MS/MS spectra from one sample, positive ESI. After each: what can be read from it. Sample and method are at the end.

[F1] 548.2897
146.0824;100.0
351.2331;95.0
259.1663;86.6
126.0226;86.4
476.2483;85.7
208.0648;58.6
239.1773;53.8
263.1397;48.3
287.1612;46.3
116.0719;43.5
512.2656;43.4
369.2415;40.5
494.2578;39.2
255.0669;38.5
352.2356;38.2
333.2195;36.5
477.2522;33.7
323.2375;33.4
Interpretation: C26H46NO9S+; most likely C26H45NO9S as [M+H]+. No structure assigned. Class: Steroids and steroid derivatives. RT = 3.5 min.
Assigned peaks: 116.0719 C5H10NO2+ | 126.0226 C2H8NO3S+ | 146.0824 C6H12NO3+ | 208.0648 C7H14NO4S+ | 255.0669 C15H11O4+ | 323.2375 C23H31O+ | 351.2331 C24H31O2+ | 476.2483 C26H38NO5S+ loss of H8O4

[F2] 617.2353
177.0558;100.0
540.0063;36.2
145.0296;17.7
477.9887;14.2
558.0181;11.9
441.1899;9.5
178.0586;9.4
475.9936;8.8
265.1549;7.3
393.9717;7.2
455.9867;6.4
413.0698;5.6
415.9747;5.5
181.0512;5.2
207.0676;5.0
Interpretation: C30H37N2O12+; most likely C30H36N2O12 as [M+H]+. No structure assigned. RT = 3.5 min.
Candidates for C30H36N2O12 [M+H]+, with the chance of each: COc1cc(C=CC(=O)NCCCCNC(=O)C=Cc2ccc(OC3OC(C(=O)O)C(O)C(O)C3O)c(OC)c2)ccc1O (in silico) 0.18 | none of these 0.82
Assigned peaks: 145.0296 C9H5O2+ | 177.0558 C10H9O3+ | 181.0512 C9H9O4+ | 207.0676 C11H11O4+ | 265.1549 C14H21N2O3+ | 441.1899 C20H29N2O9+

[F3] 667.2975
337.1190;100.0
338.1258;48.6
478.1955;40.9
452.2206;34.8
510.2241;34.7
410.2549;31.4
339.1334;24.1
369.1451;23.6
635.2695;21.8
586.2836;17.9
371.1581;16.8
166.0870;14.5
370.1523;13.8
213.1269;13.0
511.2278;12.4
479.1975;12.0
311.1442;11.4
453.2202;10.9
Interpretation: C34H43N4O10+; most likely C34H42N4O10 as [M+H]+. No structure assigned. Class: Tetrapyrroles and derivatives. RT = 3.6 min.
Candidates for C34H42N4O10 [M+H]+, with the chance of each: COC(=O)C1C(=O)c2c([nH]c(CC3NC(=O)C(C)=C3CCO)c2C)C1c1[nH]c(CC2NC(=O)C(C(O)CO)=C2C)c(C)c1CCC(=O)O (in silico) 0.16 | none of these 0.84
Assigned peaks: 166.0870 C9H12NO2+ | 311.1442 C23H19O+ | 338.1258 C16H20NO7+ | 370.1523 C17H24NO8+ | 371.1581 C15H23N4O7+ | 452.2206 C25H30N3O5+

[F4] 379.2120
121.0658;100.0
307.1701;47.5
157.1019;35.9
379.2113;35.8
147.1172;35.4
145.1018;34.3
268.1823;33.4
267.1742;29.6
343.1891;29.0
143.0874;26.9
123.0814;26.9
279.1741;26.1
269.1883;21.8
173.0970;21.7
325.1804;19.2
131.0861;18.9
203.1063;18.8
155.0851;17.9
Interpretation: C21H31O6+; most likely C21H30O6 as [M+H]+. No structure assigned. RT = 3.6 min.
Candidates for C21H30O6 [M+H]+, with the chance of each: CC12CCC(=O)C=C1CCC1C2C(O)CC2(C)C1CCC2(O)C(=O)C(O)O 0.14 | 18-hydroxycortisol, CC12CCC(=O)C=C1CCC1C2C(O)CC2(CO)C1CCC2(O)C(=O)CO 0.08 | CC12CCC(=O)C=C1CC(O)C1C2C(O)CC2(C)C1CCC2(O)C(=O)CO 0.05 | CC12CCC(=O)C=C1CCC1C2C(O)CC23COC(O)(CO)C2(O)CCC13 0.05 | CC12CCC(=O)C=C1CCC1C2C(O)CC2(C)C(O)(C(=O)CO)CCC12O 0.04 | none of these 0.64
Assigned peaks: 121.0658 C8H9O+ | 123.0814 C8H11O+ | 131.0861 C10H11+ | 143.0874 C11H11+ | 145.1018 C11H13+ | 147.1172 C11H15+ | 157.1019 C12H13+ | 173.0970 C12H13O+ | 267.1742 C19H23O+ | 279.1741 C20H23O+ | 307.1701 C21H23O2+ loss of H8O4 | 325.1804 C21H25O3+ loss of 3 H2O | 379.2113 C21H31O6+ (precursor)

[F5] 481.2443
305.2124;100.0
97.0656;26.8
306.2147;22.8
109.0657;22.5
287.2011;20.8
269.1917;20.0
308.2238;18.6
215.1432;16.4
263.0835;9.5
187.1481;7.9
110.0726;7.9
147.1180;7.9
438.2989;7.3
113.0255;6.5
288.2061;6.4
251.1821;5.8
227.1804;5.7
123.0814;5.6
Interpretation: C25H37O9+; most likely C25H36O9 as [M+H]+. No structure assigned. RT = 3.6 min.
Assigned peaks: 97.0656 C6H9O+ | 109.0657 C7H9O+ | 123.0814 C8H11O+ | 147.1180 C11H15+ | 187.1481 C14H19+ | 215.1432 C15H19O+ | 227.1804 C17H23+ | 251.1821 C19H23+ | 269.1917 C19H25O+ | 287.2011 C19H27O2+ | 305.2124 C19H29O3+

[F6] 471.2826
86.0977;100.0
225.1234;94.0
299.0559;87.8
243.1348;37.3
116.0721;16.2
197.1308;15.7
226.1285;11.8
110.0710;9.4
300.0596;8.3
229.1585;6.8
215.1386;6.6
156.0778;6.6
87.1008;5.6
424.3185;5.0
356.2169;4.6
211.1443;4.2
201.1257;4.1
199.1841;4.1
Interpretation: C22H39N4O7+; most likely C22H38N4O7 as [M+H]+. No structure assigned. RT = 3.6 min.
Assigned peaks: 86.0977 C5H12N+ | 110.0710 C5H8N3+ | 116.0721 C5H10NO2+ | 156.0778 C6H10N3O2+ | 197.1308 C10H17N2O2+ | 201.1257 C9H17N2O3+ | 211.1443 C11H19N2O2+ | 225.1234 C11H17N2O3+ | 243.1348 C11H19N2O4+

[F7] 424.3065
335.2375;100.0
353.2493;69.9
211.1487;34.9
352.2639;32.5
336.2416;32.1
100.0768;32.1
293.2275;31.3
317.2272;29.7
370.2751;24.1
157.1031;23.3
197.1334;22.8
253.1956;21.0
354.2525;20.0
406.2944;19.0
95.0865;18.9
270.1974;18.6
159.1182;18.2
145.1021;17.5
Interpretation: Ion formula C24H42NO5+; adduct and structure open. Class: Steroids and steroid derivatives. RT = 3.9 min.
Candidates, with the chance of each: 7-Ketodeoxycholic acid, CC(CCC(=O)O)C1CCC2C3C(=O)CC4CC(O)CCC4(C)C3CC(O)C12C as [M+NH4]+ 0.07 | CC(CCC(N)=O)C1CCC2C3C(O)C(O)C4CC(O)CCC4(C)C3CC(O)C12C as [M+H]+ (in silico) 0.06 | CC(CCC(=O)O)C1CCC2C3C(CC(O)C12C)C1(C)CCC(O)CC1CC3(N)O as [M+H]+ 0.04 | none of these 0.83
Assigned peaks: 95.0865 C7H11+ | 100.0768 C5H10NO+ | 145.1021 C11H13+ | 157.1031 C12H13+ | 159.1182 C12H15+ | 197.1334 C15H17+ | 211.1487 C16H19+ | 293.2275 C22H29+ | 335.2375 C24H31O+ loss of H11NO4 | 352.2639 C24H34NO+ loss of H8O4 | 353.2493 C24H33O2+ loss of H9NO3 | 370.2751 C24H36NO2+ loss of 3 H2O

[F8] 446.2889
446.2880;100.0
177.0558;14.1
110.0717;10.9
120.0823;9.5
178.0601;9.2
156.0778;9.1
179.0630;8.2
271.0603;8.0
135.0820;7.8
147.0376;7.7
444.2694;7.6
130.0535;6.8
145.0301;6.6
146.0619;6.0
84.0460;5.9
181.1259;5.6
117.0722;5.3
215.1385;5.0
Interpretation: Ion formula C24H41NNaO5+; adduct and structure open. Class: Steroids and steroid derivatives. Another ion of the same compound would help confirm this. RT = 3.9 min.
Assigned peaks: 84.0460 C4H6NO+ | 120.0823 C8H10N+ | 135.0820 C9H11O+ | 145.0301 C9H5O2+ | 146.0619 C9H8NO+ | 177.0558 C10H9O3+ | 446.2880 C24H41NNaO5+ (precursor)

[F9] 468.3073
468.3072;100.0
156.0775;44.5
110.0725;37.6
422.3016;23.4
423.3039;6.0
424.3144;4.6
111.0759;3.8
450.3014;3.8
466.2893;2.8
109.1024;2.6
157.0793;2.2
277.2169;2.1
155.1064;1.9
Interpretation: C24H42N3O6+; most likely C24H41N3O6 as [M+H]+. No structure assigned. RT = 4.0 min.
Assigned peaks: 109.1024 C8H13+ | 110.0725 C5H8N3+ | 156.0775 C6H10N3O2+ | 277.2169 C18H29O2+ | 422.3016 C23H40N3O4+ loss of CH2O2 | 450.3014 C24H40N3O5+ loss of H2O | 468.3072 C24H42N3O6+ (precursor)

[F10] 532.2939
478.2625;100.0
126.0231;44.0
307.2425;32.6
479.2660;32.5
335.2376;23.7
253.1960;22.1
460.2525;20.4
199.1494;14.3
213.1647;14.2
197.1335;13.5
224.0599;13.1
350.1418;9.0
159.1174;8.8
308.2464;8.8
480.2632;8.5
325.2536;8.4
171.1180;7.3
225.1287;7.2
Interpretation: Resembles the [M+H]+ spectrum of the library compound (CC(CCC(O)C(C)C(=O)NCCS(=O)(=O)O)C1CCC2C3C(O)CC4CC(O)CCC4(C)C3CC(O)C12C, m/z 574.3408); the precursor differs by -C3H6. Ion C26H46NO8S+, neutral C26H45NO8S. The scaffold is a hypothesis. RT = 4.1 min.
Assigned peaks: 126.0231 C2H8NO3S+ | 159.1174 C12H15+ | 171.1180 C13H15+ | 197.1335 C15H17+ | 199.1494 C15H19+ | 213.1647 C16H21+ | 225.1287 C16H17O+ | 253.1960 C19H25+ | 307.2425 C23H31+ | 335.2376 C24H31O+ | 460.2525 C26H38NO4S+ loss of H8O4 | 480.2632 C22H42NO8S+ loss of C4H4

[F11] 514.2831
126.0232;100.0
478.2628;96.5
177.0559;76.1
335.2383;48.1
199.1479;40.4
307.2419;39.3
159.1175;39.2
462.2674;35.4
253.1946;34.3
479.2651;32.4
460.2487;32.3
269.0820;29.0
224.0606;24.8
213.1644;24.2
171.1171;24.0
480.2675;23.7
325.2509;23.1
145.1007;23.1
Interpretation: Ion formula C26H44NO7S+; adduct and structure open. Class: Steroids and steroid derivatives. RT = 4.1 min.
Assigned peaks: 126.0232 C2H8NO3S+ | 159.1175 C12H15+ | 171.1171 C13H15+ | 177.0559 C10H9O3+ | 199.1479 C15H19+ | 213.1644 C16H21+ | 224.0606 C7H14NO5S+ | 269.0820 C16H13O4+ | 307.2419 C23H31+ | 335.2383 C24H31O+ | 478.2628 C26H40NO5S+ loss of 2 H2O

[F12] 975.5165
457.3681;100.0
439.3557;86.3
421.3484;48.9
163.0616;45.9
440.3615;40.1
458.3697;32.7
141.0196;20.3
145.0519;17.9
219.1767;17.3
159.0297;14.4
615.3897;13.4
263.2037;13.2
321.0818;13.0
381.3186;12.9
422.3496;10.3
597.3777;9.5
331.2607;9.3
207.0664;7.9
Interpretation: C48H79O20+; most likely C48H78O20 as [M+H]+. No structure assigned. RT = 4.1 min.
Assigned peaks: 141.0196 C6H5O4+ | 159.0297 C6H7O5+ | 163.0616 C6H11O5+ | 207.0664 C11H11O4+ | 219.1767 C15H23O+ | 263.2037 C17H27O2+ | 321.0818 C12H17O10+ | 381.3186 C27H41O+ | 421.3484 C30H45O+ | 457.3681 C30H49O3+ | 597.3777 C36H53O7+ | 615.3897 C36H55O8+

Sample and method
Source: Mus musculus
Instrument: maXis
Sex: female
Method: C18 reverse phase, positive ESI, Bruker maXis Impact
Time: day 0
Material: feces
Extract: 50% methanol
Health: healthy
Treatment: Salmonella infection
Data set: SEED - Mouse Fecal Samples
